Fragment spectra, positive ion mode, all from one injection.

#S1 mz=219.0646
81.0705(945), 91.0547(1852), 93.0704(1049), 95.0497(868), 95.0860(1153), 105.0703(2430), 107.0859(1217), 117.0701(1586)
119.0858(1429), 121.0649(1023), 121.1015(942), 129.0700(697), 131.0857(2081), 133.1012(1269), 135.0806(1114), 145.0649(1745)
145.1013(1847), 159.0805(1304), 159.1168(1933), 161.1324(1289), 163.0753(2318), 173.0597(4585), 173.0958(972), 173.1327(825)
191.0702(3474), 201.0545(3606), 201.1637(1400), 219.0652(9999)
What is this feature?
C12H11O4+; most likely C12H10O4 as [M+H]+. No structure assigned. Estimated probability 0.82. Observed at 9.7 min.
Fragment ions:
- m/z 219.0652 C12H11O4+ precursor
- m/z 201.0545 C12H9O3+ loss of H2O
- m/z 191.0702 C11H11O3+ loss of CO
- m/z 173.0597 C11H9O2+ loss of CH2O2
- m/z 163.0753 C10H11O2+ loss of C2O2
- m/z 145.0649 C10H9O+ loss of C2H2O3
- m/z 135.0806 C9H11O+ loss of C3O3
- m/z 131.0857 C10H11+ loss of C2O4
- m/z 129.0700 C10H9+ loss of C2H2O4
- m/z 121.0649 C8H9O+ loss of C4H2O3
- m/z 119.0858 C9H11+ loss of C3O4
- m/z 117.0701 C9H9+ loss of C3H2O4
- m/z 105.0703 C8H9+ loss of C4H2O4
- m/z 95.0497 C6H7O+ loss of C6H4O3
- m/z 91.0547 C7H7+ loss of C5H4O4
Structure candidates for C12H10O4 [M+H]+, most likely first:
- Orthosporinin, CC=Cc1cc2cc(O)cc(O)c2c(=O)o1: 0.11
- other: 0.89

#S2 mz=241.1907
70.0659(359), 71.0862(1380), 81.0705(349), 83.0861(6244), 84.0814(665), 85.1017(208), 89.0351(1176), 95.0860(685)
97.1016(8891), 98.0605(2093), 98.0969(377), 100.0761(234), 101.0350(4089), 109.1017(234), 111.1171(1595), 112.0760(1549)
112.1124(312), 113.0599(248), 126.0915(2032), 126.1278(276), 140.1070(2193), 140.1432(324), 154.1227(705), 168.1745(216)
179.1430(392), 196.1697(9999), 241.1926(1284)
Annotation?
Best ion formula, uncertain: C13H25N2O2+. Likely class: Carboxylic acids and derivatives. Estimated probability 0.85. Observed at 9.7 min.
Fragment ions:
- m/z 241.1926 C13H25N2O2+ precursor
- m/z 196.1697 C12H22NO+ loss of CH3NO
- m/z 154.1227 C9H16NO+ loss of C4H9NO
- m/z 140.1070 C8H14NO+ loss of C5H11NO
- m/z 126.0915 C7H12NO+ loss of C6H13NO
- m/z 112.0760 C6H10NO+ loss of C7H15NO
- m/z 111.1171 C8H15+ loss of C5H10N2O2
- m/z 101.0350 C3H5N2O2+ loss of C10H20
- m/z 98.0605 C5H8NO+ loss of C8H17NO
- m/z 97.1016 C7H13+ loss of C6H12N2O2
- m/z 95.0860 C7H11+ loss of C6H14N2O2
- m/z 89.0351 C2H5N2O2+ loss of C11H20
- m/z 84.0814 C5H10N+ loss of C8H15NO2
- m/z 83.0861 C6H11+ loss of C7H14N2O2
- m/z 71.0862 C5H11+ loss of C8H14N2O2

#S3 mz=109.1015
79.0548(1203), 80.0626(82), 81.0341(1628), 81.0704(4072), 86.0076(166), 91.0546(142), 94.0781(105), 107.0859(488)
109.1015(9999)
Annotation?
Composition C8H13+; not identified further. Estimated probability 0.98. Observed at 9.7 min.
Fragment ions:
- m/z 109.1015 C8H13+ precursor
- m/z 81.0704 C6H9+ loss of C2H4
- m/z 79.0548 C6H7+ loss of C2H6

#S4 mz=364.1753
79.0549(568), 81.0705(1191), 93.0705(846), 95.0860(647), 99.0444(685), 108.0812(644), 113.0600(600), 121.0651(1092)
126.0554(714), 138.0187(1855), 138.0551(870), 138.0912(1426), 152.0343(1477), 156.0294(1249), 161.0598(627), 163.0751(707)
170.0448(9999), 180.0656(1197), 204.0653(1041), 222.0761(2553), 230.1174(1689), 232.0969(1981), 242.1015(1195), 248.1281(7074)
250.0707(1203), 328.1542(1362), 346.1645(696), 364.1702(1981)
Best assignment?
C19H26NO6+; most likely C19H25NO6 as [M+H]+. No structure assigned. Likely class: Fatty Acyls. Estimated probability 0.81. Observed at 9.8 min.
Fragment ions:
- m/z 328.1542 C19H22NO4+ loss of 2 H2O
- m/z 250.0707 C12H12NO5+ loss of C7H14O
- m/z 248.1281 C14H18NO3+ loss of C5H8O3
- m/z 232.0969 C13H14NO3+ loss of C6H12O3
- m/z 230.1174 C14H16NO2+ loss of C5H10O4
- m/z 222.0761 C11H12NO4+ loss of C8H14O2
- m/z 204.0653 C11H10NO3+ loss of C8H16O3
- m/z 180.0656 C9H10NO3+ loss of C10H16O3
- m/z 170.0448 C7H8NO4+ loss of C12H18O2
- m/z 163.0751 C10H11O2+
- m/z 161.0598 C10H9O2+
- m/z 156.0294 C6H6NO4+
- m/z 152.0343 C7H6NO3+
- m/z 138.0912 C8H12NO+
- m/z 138.0551 C7H8NO2+
- m/z 138.0187 C6H4NO3+
- m/z 126.0554 C6H8NO2+
- m/z 121.0651 C8H9O+
- m/z 113.0600 C6H9O2+
- m/z 108.0812 C7H10N+
- m/z 99.0444 C5H7O2+
- m/z 95.0860 C7H11+
- m/z 93.0705 C7H9+
- m/z 81.0705 C6H9+
- m/z 79.0549 C6H7+
Structure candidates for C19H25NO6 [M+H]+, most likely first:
- CC=CC=CC=CC(O)=C1C(=O)C(CC(O)(C(=O)O)C(C)C)N(C)C1=O (in silico): 0.21
- other: 0.79

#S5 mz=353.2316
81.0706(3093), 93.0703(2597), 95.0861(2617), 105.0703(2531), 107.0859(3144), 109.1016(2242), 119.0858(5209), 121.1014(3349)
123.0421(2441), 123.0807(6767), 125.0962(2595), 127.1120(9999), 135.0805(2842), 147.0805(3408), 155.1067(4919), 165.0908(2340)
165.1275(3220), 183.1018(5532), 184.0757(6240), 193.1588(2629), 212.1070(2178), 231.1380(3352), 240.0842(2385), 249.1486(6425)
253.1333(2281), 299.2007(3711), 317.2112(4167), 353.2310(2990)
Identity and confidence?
Formula only (level 4): ion C20H33O5+; adduct uncertain. Observed at 9.8 min.
Fragment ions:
- m/z 353.2310 C20H33O5+ precursor
- m/z 317.2112 C20H29O3+ loss of 2 H2O
- m/z 299.2007 C20H27O2+ loss of 3 H2O
- m/z 249.1486 C15H21O3+ loss of C5H12O2
- m/z 193.1588 C13H21O+ loss of C7H12O4
- m/z 183.1018 C10H15O3+ loss of C10H18O2
- m/z 165.1275 C11H17O+ loss of C9H16O4
- m/z 165.0908 C10H13O2+ loss of C10H20O3
- m/z 155.1067 C9H15O2+ loss of C11H18O3
- m/z 147.0805 C10H11O+
- m/z 135.0805 C9H11O+
- m/z 127.1120 C8H15O+
- m/z 125.0962 C8H13O+
- m/z 123.0807 C8H11O+
- m/z 121.1014 C9H13+
- m/z 119.0858 C9H11+
- m/z 109.1016 C8H13+
- m/z 107.0859 C8H11+
- m/z 105.0703 C8H9+
- m/z 95.0861 C7H11+
- m/z 93.0703 C7H9+
- m/z 81.0706 C6H9+

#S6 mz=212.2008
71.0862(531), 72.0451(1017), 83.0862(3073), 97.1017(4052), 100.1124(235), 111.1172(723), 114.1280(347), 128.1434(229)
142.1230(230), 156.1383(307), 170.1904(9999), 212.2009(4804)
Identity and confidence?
C13H26NO+; most likely C13H25NO as [M+H]+. No structure assigned. Estimated probability 0.92. Observed at 9.8 min.
Fragment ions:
- m/z 212.2009 C13H26NO+ precursor
- m/z 170.1904 C11H24N+ loss of C2H2O
- m/z 111.1172 C8H15+ loss of C5H11NO
- m/z 97.1017 C7H13+ loss of C6H13NO
- m/z 83.0862 C6H11+ loss of C7H15NO
- m/z 72.0451 C3H6NO+ loss of C10H20
- m/z 71.0862 C5H11+ loss of C8H15NO
Structure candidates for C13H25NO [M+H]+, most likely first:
- N-undec-10-enylacetamide, C=CCCCCCCCCCNC(C)=O: 0.45
- other: 0.55

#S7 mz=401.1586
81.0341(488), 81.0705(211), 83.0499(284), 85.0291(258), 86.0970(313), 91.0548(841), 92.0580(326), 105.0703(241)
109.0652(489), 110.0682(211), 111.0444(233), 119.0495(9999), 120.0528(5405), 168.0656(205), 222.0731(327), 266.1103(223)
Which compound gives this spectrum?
C22H25O7+; most likely C22H24O7 as [M+H]+. No structure assigned. Likely class: Benzene and substituted derivatives. Estimated probability 0.91. Observed at 9.8 min.
Fragment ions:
- m/z 119.0495 C8H7O+
- m/z 109.0652 C7H9O+
- m/z 91.0548 C7H7+
- m/z 81.0341 C5H5O+

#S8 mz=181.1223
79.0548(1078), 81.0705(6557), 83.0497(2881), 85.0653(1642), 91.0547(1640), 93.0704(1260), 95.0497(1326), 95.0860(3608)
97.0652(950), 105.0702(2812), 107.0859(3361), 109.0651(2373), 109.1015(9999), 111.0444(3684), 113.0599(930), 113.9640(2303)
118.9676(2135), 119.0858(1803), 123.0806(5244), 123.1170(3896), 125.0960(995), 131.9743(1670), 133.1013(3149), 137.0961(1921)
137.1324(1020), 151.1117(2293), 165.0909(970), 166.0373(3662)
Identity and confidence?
Composition C11H17O2+; not identified further. Estimated probability 0.92. Observed at 9.8 min.
Fragment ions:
- m/z 165.0909 C10H13O2+ loss of CH4
- m/z 151.1117 C10H15O+ loss of CH2O
- m/z 137.1324 C10H17+ loss of CO2
- m/z 137.0961 C9H13O+ loss of C2H4O
- m/z 133.1013 C10H13+ loss of CH4O2
- m/z 125.0960 C8H13O+ loss of C3H4O
- m/z 123.1170 C9H15+ loss of C2H2O2
- m/z 123.0806 C8H11O+ loss of C3H6O
- m/z 119.0858 C9H11+ loss of C2H6O2
- m/z 113.0599 C6H9O2+ loss of C5H8
- m/z 111.0444 C6H7O2+ loss of C5H10
- m/z 109.1015 C8H13+ loss of C3H4O2
- m/z 109.0651 C7H9O+ loss of C4H8O
- m/z 107.0859 C8H11+ loss of C3H6O2
- m/z 105.0702 C8H9+ loss of C3H8O2
- m/z 97.0652 C6H9O+ loss of C5H8O
- m/z 95.0860 C7H11+ loss of C4H6O2
- m/z 95.0497 C6H7O+ loss of C5H10O
- m/z 93.0704 C7H9+ loss of C4H8O2
- m/z 91.0547 C7H7+ loss of C4H10O2
- m/z 85.0653 C5H9O+ loss of C6H8O
- m/z 83.0497 C5H7O+ loss of C6H10O
- m/z 81.0705 C6H9+ loss of C5H8O2
- m/z 79.0548 C6H7+ loss of C5H10O2

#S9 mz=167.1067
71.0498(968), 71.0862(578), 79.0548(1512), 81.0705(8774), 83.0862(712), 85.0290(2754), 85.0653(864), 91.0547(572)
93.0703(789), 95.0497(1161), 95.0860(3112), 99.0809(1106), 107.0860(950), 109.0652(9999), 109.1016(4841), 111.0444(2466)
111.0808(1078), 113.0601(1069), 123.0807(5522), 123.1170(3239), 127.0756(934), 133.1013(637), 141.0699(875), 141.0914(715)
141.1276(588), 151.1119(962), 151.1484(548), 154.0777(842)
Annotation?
C10H15O2+; most likely C10H14O2 as [M+H]+. No structure assigned. Estimated probability 0.75. Observed at 9.9 min.
Fragment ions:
- m/z 141.0914 C8H13O2+ loss of C2H2
- m/z 127.0756 C7H11O2+ loss of C3H4
- m/z 123.1170 C9H15+ loss of CO2
- m/z 123.0807 C8H11O+ loss of C2H4O
- m/z 113.0601 C6H9O2+ loss of C4H6
- m/z 111.0808 C7H11O+ loss of C3H4O
- m/z 111.0444 C6H7O2+ loss of C4H8
- m/z 109.1016 C8H13+ loss of C2H2O2
- m/z 109.0652 C7H9O+ loss of C3H6O
- m/z 107.0860 C8H11+ loss of C2H4O2
- m/z 99.0809 C6H11O+ loss of C4H4O
- m/z 95.0860 C7H11+ loss of C3H4O2
- m/z 95.0497 C6H7O+ loss of C4H8O
- m/z 93.0703 C7H9+ loss of C3H6O2
- m/z 91.0547 C7H7+ loss of C3H8O2
- m/z 85.0653 C5H9O+ loss of C5H6O
- m/z 85.0290 C4H5O2+ loss of C6H10
- m/z 83.0862 C6H11+ loss of C4H4O2
- m/z 81.0705 C6H9+ loss of C4H6O2
- m/z 79.0548 C6H7+ loss of C4H8O2
- m/z 71.0862 C5H11+ loss of C5H4O2
- m/z 71.0498 C4H7O+ loss of C6H8O

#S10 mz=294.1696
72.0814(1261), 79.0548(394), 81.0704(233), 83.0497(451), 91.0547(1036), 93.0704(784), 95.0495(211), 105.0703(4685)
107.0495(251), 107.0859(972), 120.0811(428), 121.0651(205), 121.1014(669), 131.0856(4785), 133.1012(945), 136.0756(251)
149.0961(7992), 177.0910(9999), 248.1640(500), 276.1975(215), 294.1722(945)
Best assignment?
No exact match. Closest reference: C-7-methyl substituted CFA-Ile, CCC(C)C(NC(=O)C1=CC(C)CC2C(=O)CCC12)C(=O)O ([M+H]+ 308.1856), shifted by -14.0157 (-CH2). That gives C16H23NO4 ([M+H]+). Suggests one CH2 fewer (demethylated form or lower homolog). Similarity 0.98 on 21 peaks. Observed at 9.9 min.
Fragment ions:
- m/z 294.1722 C16H24NO4+ precursor
- m/z 177.0910 C11H13O2+ loss of C5H11NO2
- m/z 149.0961 C10H13O+ loss of C6H11NO3
- m/z 133.1012 C10H13+ loss of C6H11NO4
- m/z 131.0856 C10H11+ loss of C6H13NO4
- m/z 121.1014 C9H13+ loss of C7H11NO4
- m/z 121.0651 C8H9O+ loss of C8H15NO3
- m/z 107.0859 C8H11+ loss of C8H13NO4
- m/z 107.0495 C7H7O+ loss of C9H17NO3
- m/z 105.0703 C8H9+ loss of C8H15NO4
- m/z 95.0495 C6H7O+ loss of C10H17NO3
- m/z 93.0704 C7H9+
- m/z 91.0547 C7H7+
- m/z 83.0497 C5H7O+
- m/z 81.0704 C6H9+
- m/z 79.0548 C6H7+
- m/z 72.0814 C4H10N+

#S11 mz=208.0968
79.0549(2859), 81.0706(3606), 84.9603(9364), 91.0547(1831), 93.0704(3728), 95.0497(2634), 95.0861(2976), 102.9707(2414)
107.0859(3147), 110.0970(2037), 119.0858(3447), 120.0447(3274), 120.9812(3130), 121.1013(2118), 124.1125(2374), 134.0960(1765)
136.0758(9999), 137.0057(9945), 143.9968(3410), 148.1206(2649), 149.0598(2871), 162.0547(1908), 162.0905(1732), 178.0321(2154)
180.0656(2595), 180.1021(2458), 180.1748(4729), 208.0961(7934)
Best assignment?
Composition C11H14NO3+; not identified further. Estimated probability 1.00. Observed at 10.0 min.
Fragment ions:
- m/z 208.0961 C11H14NO3+ precursor
- m/z 180.1021 C10H14NO2+ loss of CO
- m/z 180.0656 C9H10NO3+ loss of C2H4
- m/z 162.0547 C9H8NO2+ loss of C2H6O
- m/z 149.0598 C9H9O2+ loss of C2H5NO
- m/z 136.0758 C8H10NO+ loss of C3H4O2
- m/z 134.0960 C9H12N+ loss of C2H2O3
- m/z 124.1125 C8H14N+ loss of C3O3
- m/z 121.1013 C9H13+ loss of C2HNO3
- m/z 120.0447 C7H6NO+ loss of C4H8O2
- m/z 119.0858 C9H11+ loss of C2H3NO3
- m/z 110.0970 C7H12N+ loss of C4H2O3
- m/z 107.0859 C8H11+ loss of C3H3NO3
- m/z 95.0861 C7H11+ loss of C4H3NO3
- m/z 95.0497 C6H7O+ loss of C5H7NO2
- m/z 93.0704 C7H9+ loss of C4H5NO3
- m/z 91.0547 C7H7+ loss of C4H7NO3
- m/z 81.0706 C6H9+ loss of C5H5NO3
- m/z 79.0549 C6H7+ loss of C5H7NO3

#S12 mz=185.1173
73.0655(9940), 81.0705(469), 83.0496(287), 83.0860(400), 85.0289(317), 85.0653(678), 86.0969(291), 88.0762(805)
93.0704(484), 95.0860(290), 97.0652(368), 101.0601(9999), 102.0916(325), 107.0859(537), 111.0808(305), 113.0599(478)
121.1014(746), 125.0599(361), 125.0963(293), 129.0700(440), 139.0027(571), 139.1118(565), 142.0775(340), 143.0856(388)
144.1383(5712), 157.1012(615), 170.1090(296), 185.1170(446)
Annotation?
Composition C10H17O3+; not identified further. Estimated probability 1.00. Observed at 10.0 min.
Fragment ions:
- m/z 185.1170 C10H17O3+ precursor
- m/z 139.1118 C9H15O+ loss of CH2O2
- m/z 121.1014 C9H13+ loss of CH2O2 + H2O
- m/z 113.0599 C6H9O2+ loss of C4H8O
- m/z 107.0859 C8H11+ loss of C2H6O3
- m/z 101.0601 C5H9O2+ loss of C5H8O
- m/z 93.0704 C7H9+ loss of C3H8O3
- m/z 85.0653 C5H9O+ loss of C5H8O2
- m/z 81.0705 C6H9+ loss of C4H8O3
- m/z 73.0655 C4H9O+ loss of C6H8O2

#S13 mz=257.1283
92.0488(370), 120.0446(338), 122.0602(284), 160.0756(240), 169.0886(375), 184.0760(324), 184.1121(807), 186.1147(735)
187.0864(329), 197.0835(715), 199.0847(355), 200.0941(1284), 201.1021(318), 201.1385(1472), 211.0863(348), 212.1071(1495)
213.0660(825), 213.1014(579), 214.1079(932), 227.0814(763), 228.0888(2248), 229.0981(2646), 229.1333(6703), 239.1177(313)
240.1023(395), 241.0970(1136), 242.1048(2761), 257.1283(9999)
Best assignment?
Composition C15H17N2O2+; not identified further. Estimated probability 1.00. Observed at 10.1 min.
Fragment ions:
- m/z 257.1283 C15H17N2O2+ precursor
- m/z 242.1048 C14H14N2O2+•
- m/z 241.0970 C14H13N2O2+ loss of CH4
- m/z 240.1023 C15H14NO2+ loss of NH3
- m/z 239.1177 C15H15N2O+ loss of H2O
- m/z 229.1333 C14H17N2O+ loss of CO
- m/z 229.0981 C13H13N2O2+ loss of C2H4
- m/z 227.0814 C13H11N2O2+ loss of C2H6
- m/z 213.0660 C12H9N2O2+ loss of C3H8
- m/z 212.1071 C14H14NO+ loss of CH3NO
- m/z 211.0863 C13H11N2O+ loss of C2H6O
- m/z 201.1385 C13H17N2+ loss of C2O2
- m/z 201.1021 C12H13N2O+ loss of C3H4O
- m/z 200.0941 C12H12N2O+•
- m/z 197.0835 C13H11NO+•
- m/z 187.0864 C11H11N2O+ loss of C4H6O
- m/z 186.1147 C12H14N2+•
- m/z 184.1121 C13H14N+ loss of C2H3NO2
- m/z 184.0760 C12H10NO+ loss of C3H7NO
- m/z 122.0602 C7H8NO+ loss of C8H9NO
- m/z 120.0446 C7H6NO+ loss of C8H11NO
- m/z 92.0488 C6H6N+ loss of C9H11NO2

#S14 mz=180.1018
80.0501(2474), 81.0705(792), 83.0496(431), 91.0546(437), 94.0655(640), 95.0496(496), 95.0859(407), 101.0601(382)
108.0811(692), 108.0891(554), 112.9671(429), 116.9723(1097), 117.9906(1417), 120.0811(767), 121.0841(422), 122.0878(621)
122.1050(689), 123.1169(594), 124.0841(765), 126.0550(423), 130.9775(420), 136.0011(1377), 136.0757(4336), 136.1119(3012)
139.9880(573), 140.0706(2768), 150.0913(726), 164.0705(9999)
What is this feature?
Composition C10H14NO2+; not identified further. Estimated probability 0.99. Observed at 10.1 min.
Fragment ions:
- m/z 164.0705 C9H10NO2+ loss of CH4
- m/z 150.0913 C9H12NO+ loss of CH2O
- m/z 140.0706 C7H10NO2+ loss of C3H4
- m/z 136.1119 C9H14N+ loss of CO2
- m/z 136.0757 C8H10NO+ loss of C2H4O
- m/z 126.0550 C6H8NO2+ loss of C4H6
- m/z 120.0811 C8H10N+ loss of C2H4O2
- m/z 108.0811 C7H10N+ loss of C3H4O2
- m/z 95.0859 C7H11+ loss of C3H3NO2
- m/z 95.0496 C6H7O+ loss of C4H7NO
- m/z 94.0655 C6H8N+ loss of C4H6O2
- m/z 91.0546 C7H7+ loss of C3H7NO2
- m/z 83.0496 C5H7O+ loss of C5H7NO
- m/z 81.0705 C6H9+ loss of C4H5NO2
- m/z 80.0501 C5H6N+ loss of C5H8O2

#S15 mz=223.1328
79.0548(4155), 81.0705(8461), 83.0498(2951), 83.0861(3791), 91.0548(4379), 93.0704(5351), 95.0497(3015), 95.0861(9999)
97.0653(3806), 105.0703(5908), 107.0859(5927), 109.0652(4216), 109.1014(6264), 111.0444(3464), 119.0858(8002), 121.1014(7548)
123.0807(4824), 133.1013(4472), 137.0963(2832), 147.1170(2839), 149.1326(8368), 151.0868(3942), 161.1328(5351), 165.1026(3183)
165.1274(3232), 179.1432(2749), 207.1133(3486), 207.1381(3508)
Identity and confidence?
Composition C13H19O3+; not identified further. Estimated probability 0.99. Observed at 10.1 min.
Fragment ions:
- m/z 179.1432 C12H19O+ loss of CO2
- m/z 165.1274 C11H17O+ loss of C2H2O2
- m/z 161.1328 C12H17+ loss of CH2O3
- m/z 149.1326 C11H17+ loss of C2H2O3
- m/z 147.1170 C11H15+ loss of C2H4O3
- m/z 137.0963 C9H13O+ loss of C4H6O2
- m/z 133.1013 C10H13+ loss of C3H6O3
- m/z 123.0807 C8H11O+ loss of C5H8O2
- m/z 121.1014 C9H13+ loss of C4H6O3
- m/z 119.0858 C9H11+ loss of C4H8O3
- m/z 111.0444 C6H7O2+ loss of C7H12O
- m/z 109.1014 C8H13+ loss of C5H6O3
- m/z 109.0652 C7H9O+ loss of C6H10O2
- m/z 107.0859 C8H11+ loss of C5H8O3
- m/z 105.0703 C8H9+ loss of C5H10O3
- m/z 97.0653 C6H9O+ loss of C7H10O2
- m/z 95.0861 C7H11+ loss of C6H8O3
- m/z 95.0497 C6H7O+ loss of C7H12O2
- m/z 93.0704 C7H9+ loss of C6H10O3
- m/z 91.0548 C7H7+ loss of C6H12O3
- m/z 83.0861 C6H11+ loss of C7H8O3
- m/z 83.0498 C5H7O+ loss of C8H12O2
- m/z 81.0705 C6H9+ loss of C7H10O3
- m/z 79.0548 C6H7+ loss of C7H12O3

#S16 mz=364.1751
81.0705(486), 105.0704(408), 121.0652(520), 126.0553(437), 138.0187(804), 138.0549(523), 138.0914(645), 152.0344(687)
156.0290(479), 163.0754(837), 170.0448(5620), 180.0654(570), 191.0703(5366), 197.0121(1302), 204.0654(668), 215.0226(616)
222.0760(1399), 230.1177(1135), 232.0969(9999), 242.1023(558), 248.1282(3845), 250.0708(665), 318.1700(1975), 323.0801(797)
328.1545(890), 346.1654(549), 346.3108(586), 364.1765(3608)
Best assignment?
C19H26NO6+; most likely C19H25NO6 as [M+H]+. No structure assigned. Estimated probability 0.82. Observed at 10.2 min.
Fragment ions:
- m/z 364.1765 C19H26NO6+ precursor
- m/z 346.1654 C19H24NO5+ loss of H2O
- m/z 328.1545 C19H22NO4+ loss of 2 H2O
- m/z 318.1700 C18H24NO4+ loss of CH2O2
- m/z 250.0708 C12H12NO5+ loss of C7H14O
- m/z 248.1282 C14H18NO3+ loss of C5H8O3
- m/z 242.1023 C11H16NO5+ loss of C8H10O
- m/z 232.0969 C13H14NO3+ loss of C6H12O3
- m/z 230.1177 C14H16NO2+ loss of C5H10O4
- m/z 222.0760 C11H12NO4+ loss of C8H14O2
- m/z 204.0654 C11H10NO3+ loss of C8H16O3
- m/z 191.0703 C11H11O3+ loss of C8H15NO3
- m/z 180.0654 C9H10NO3+ loss of C10H16O3
- m/z 170.0448 C7H8NO4+ loss of C12H18O2
- m/z 163.0754 C10H11O2+
- m/z 156.0290 C6H6NO4+
- m/z 152.0344 C7H6NO3+
- m/z 138.0914 C8H12NO+
- m/z 138.0549 C7H8NO2+
- m/z 138.0187 C6H4NO3+
- m/z 126.0553 C6H8NO2+
- m/z 121.0652 C8H9O+
- m/z 105.0704 C8H9+
- m/z 81.0705 C6H9+
Structure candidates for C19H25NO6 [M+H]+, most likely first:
- CC=CC=CC=CC(O)=C1C(=O)C(CC(O)(C(=O)O)C(C)C)N(C)C1=O (in silico): 0.19
- other: 0.81

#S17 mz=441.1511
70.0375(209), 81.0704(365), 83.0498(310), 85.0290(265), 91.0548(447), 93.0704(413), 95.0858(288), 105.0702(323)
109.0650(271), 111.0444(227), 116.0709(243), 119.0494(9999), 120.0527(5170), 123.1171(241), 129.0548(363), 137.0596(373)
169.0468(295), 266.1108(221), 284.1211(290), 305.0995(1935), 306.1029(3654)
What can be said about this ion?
C22H26NaO8+; most likely C22H26O8 as [M+Na]+. No structure assigned. Likely class: Benzene and substituted derivatives. Estimated probability 0.93. Observed at 10.2 min.
Fragment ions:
- m/z 305.0995 C14H18NaO6+ loss of C8H8O2
- m/z 119.0494 C8H7O+
- m/z 93.0704 C7H9+
- m/z 91.0548 C7H7+

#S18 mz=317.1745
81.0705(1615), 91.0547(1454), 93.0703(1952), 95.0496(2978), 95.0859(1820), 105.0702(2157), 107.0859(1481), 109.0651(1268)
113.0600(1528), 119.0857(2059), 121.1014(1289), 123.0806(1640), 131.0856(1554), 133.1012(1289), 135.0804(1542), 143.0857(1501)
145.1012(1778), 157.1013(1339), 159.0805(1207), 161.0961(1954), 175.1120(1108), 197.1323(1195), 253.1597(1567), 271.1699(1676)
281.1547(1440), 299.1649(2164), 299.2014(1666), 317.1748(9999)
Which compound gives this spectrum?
Composition C19H25O4+; not identified further. Estimated probability 1.00. Observed at 10.4 min.
Fragment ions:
- m/z 317.1748 C19H25O4+ precursor
- m/z 299.1649 C19H23O3+ loss of H2O
- m/z 281.1547 C19H21O2+ loss of 2 H2O
- m/z 271.1699 C18H23O2+ loss of CH2O2
- m/z 253.1597 C18H21O+ loss of CH2O2 + H2O
- m/z 197.1323 C15H17+ loss of C4H8O4
- m/z 175.1120 C12H15O+ loss of C7H10O3
- m/z 161.0961 C11H13O+ loss of C8H12O3
- m/z 159.0805 C11H11O+ loss of C8H14O3
- m/z 157.1013 C12H13+ loss of C7H12O4
- m/z 145.1012 C11H13+ loss of C8H12O4
- m/z 143.0857 C11H11+ loss of C8H14O4
- m/z 135.0804 C9H11O+ loss of C10H14O3
- m/z 133.1012 C10H13+ loss of C9H12O4
- m/z 131.0856 C10H11+ loss of C9H14O4
- m/z 123.0806 C8H11O+ loss of C11H14O3
- m/z 121.1014 C9H13+ loss of C10H12O4
- m/z 119.0857 C9H11+ loss of C10H14O4
- m/z 113.0600 C6H9O2+
- m/z 109.0651 C7H9O+
- m/z 107.0859 C8H11+
- m/z 105.0702 C8H9+
- m/z 95.0859 C7H11+
- m/z 95.0496 C6H7O+
- m/z 93.0703 C7H9+
- m/z 91.0547 C7H7+
- m/z 81.0705 C6H9+

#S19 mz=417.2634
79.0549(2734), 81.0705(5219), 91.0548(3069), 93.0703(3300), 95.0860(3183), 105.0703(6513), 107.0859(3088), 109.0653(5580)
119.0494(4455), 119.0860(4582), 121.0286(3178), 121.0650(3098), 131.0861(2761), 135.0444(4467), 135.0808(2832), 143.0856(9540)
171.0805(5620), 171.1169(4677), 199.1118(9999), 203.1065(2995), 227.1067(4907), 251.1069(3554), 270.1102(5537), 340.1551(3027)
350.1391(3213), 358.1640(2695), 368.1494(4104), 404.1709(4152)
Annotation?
Composition C25H37O5+; not identified further. Estimated probability 1.00. Observed at 10.4 min.
Fragment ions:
- m/z 227.1067 C15H15O2+ loss of C10H22O3
- m/z 203.1065 C13H15O2+
- m/z 199.1118 C14H15O+
- m/z 171.1169 C13H15+
- m/z 171.0805 C12H11O+
- m/z 143.0856 C11H11+
- m/z 135.0808 C9H11O+
- m/z 135.0444 C8H7O2+
- m/z 131.0861 C10H11+
- m/z 121.0650 C8H9O+
- m/z 121.0286 C7H5O2+
- m/z 119.0860 C9H11+
- m/z 119.0494 C8H7O+
- m/z 109.0653 C7H9O+
- m/z 107.0859 C8H11+
- m/z 105.0703 C8H9+
- m/z 95.0860 C7H11+
- m/z 93.0703 C7H9+
- m/z 91.0548 C7H7+
- m/z 81.0705 C6H9+
- m/z 79.0549 C6H7+

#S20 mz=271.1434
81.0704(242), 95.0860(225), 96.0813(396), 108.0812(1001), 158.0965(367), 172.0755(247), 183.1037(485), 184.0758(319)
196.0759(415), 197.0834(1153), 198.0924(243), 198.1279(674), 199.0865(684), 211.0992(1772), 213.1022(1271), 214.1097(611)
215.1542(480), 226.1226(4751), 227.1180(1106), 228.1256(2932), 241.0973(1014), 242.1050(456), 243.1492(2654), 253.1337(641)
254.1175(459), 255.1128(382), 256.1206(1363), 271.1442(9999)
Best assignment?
C16H19N2O2+; most likely C16H18N2O2 as [M+H]+. No structure assigned. Estimated probability 0.95. Observed at 10.5 min.
Fragment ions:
- m/z 271.1442 C16H19N2O2+ precursor
- m/z 256.1206 C15H16N2O2+•
- m/z 255.1128 C15H15N2O2+ loss of CH4
- m/z 254.1175 C16H16NO2+ loss of NH3
- m/z 253.1337 C16H17N2O+ loss of H2O
- m/z 243.1492 C15H19N2O+ loss of CO
- m/z 241.0973 C14H13N2O2+ loss of C2H6
- m/z 228.1256 C14H16N2O+•
- m/z 227.1180 C14H15N2O+ loss of C2H4O
- m/z 226.1226 C15H16NO+ loss of CH3NO
- m/z 215.1542 C14H19N2+ loss of C2O2
- m/z 214.1097 C13H14N2O+•
- m/z 213.1022 C13H13N2O+ loss of C3H6O
- m/z 211.0992 C14H13NO+•
- m/z 199.0865 C12H11N2O+ loss of C4H8O
- m/z 198.1279 C14H16N+ loss of C2H3NO2
- m/z 198.0924 C13H12NO+ loss of C3H7NO
- m/z 197.0834 C13H11NO+•
- m/z 196.0759 C13H10NO+ loss of C3H9NO
- m/z 184.0758 C12H10NO+ loss of C4H9NO
- m/z 172.0755 C11H10NO+ loss of C5H9NO
- m/z 158.0965 C11H12N+ loss of C5H7NO2
- m/z 108.0812 C7H10N+ loss of C9H9NO2
- m/z 96.0813 C6H10N+ loss of C10H9NO2
- m/z 95.0860 C7H11+ loss of C9H8N2O2
- m/z 81.0704 C6H9+ loss of C10H10N2O2

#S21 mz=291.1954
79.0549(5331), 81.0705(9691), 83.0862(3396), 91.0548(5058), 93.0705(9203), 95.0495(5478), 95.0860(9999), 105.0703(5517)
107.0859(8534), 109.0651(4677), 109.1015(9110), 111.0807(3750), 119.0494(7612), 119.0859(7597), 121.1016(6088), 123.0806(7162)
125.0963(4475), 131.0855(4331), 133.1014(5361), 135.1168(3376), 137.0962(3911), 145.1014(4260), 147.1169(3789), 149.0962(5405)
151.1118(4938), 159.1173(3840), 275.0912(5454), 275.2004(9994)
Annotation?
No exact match. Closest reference: FA 18:2;O3 ([M+H-2H2O]+ 293.2111), shifted by -2.0157 (-H2). Ion formula C18H27O3+. The formula is firmer than the structure. Observed at 10.5 min.
Fragment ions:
- m/z 159.1173 C12H15+ loss of C6H12O3
- m/z 151.1118 C10H15O+ loss of C8H12O2
- m/z 149.0962 C10H13O+ loss of C8H14O2
- m/z 147.1169 C11H15+ loss of C7H12O3
- m/z 145.1014 C11H13+ loss of C7H14O3
- m/z 137.0962 C9H13O+ loss of C9H14O2
- m/z 135.1168 C10H15+ loss of C8H12O3
- m/z 133.1014 C10H13+ loss of C8H14O3
- m/z 131.0855 C10H11+ loss of C8H16O3
- m/z 125.0963 C8H13O+ loss of C10H14O2
- m/z 123.0806 C8H11O+ loss of C10H16O2
- m/z 121.1016 C9H13+ loss of C9H14O3
- m/z 119.0859 C9H11+ loss of C9H16O3
- m/z 119.0494 C8H7O+ loss of C10H20O2
- m/z 109.1015 C8H13+ loss of C10H14O3
- m/z 109.0651 C7H9O+ loss of C11H18O2
- m/z 107.0859 C8H11+ loss of C10H16O3
- m/z 105.0703 C8H9+ loss of C10H18O3
- m/z 95.0860 C7H11+ loss of C11H16O3
- m/z 95.0495 C6H7O+ loss of C12H20O2
- m/z 93.0705 C7H9+ loss of C11H18O3
- m/z 91.0548 C7H7+
- m/z 83.0862 C6H11+
- m/z 81.0705 C6H9+
- m/z 79.0549 C6H7+

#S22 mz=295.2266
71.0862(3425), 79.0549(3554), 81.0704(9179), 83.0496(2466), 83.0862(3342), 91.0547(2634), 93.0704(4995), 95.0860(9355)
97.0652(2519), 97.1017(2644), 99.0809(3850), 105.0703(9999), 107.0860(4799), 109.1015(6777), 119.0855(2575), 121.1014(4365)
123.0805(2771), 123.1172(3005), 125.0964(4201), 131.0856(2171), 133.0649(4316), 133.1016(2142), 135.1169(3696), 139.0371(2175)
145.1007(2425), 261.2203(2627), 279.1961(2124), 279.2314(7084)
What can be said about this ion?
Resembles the [M+H-H2O]+ spectrum of FA 18:2;O (m/z 279.2319); the precursor differs by +O. That gives C18H31O3+. The link is tentative. Observed at 10.6 min.
Fragment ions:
- m/z 279.1961 C17H27O3+ loss of CH4
- m/z 135.1169 C10H15+ loss of C8H16O3
- m/z 133.1016 C10H13+ loss of C8H18O3
- m/z 131.0856 C10H11+ loss of C8H20O3
- m/z 125.0964 C8H13O+ loss of C10H18O2
- m/z 123.1172 C9H15+ loss of C9H16O3
- m/z 123.0805 C8H11O+ loss of C10H20O2
- m/z 121.1014 C9H13+ loss of C9H18O3
- m/z 119.0855 C9H11+ loss of C9H20O3
- m/z 109.1015 C8H13+ loss of C10H18O3
- m/z 107.0860 C8H11+ loss of C10H20O3
- m/z 105.0703 C8H9+ loss of C10H22O3
- m/z 99.0809 C6H11O+ loss of C12H20O2
- m/z 97.1017 C7H13+ loss of C11H18O3
- m/z 97.0652 C6H9O+ loss of C12H22O2
- m/z 95.0860 C7H11+
- m/z 93.0704 C7H9+
- m/z 91.0547 C7H7+
- m/z 83.0862 C6H11+
- m/z 83.0496 C5H7O+
- m/z 81.0704 C6H9+
- m/z 79.0549 C6H7+
- m/z 71.0862 C5H11+

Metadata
Species named by the depositors: Streptomyces
Mass spectrometer: Q Exactive
Extract: methanol
Data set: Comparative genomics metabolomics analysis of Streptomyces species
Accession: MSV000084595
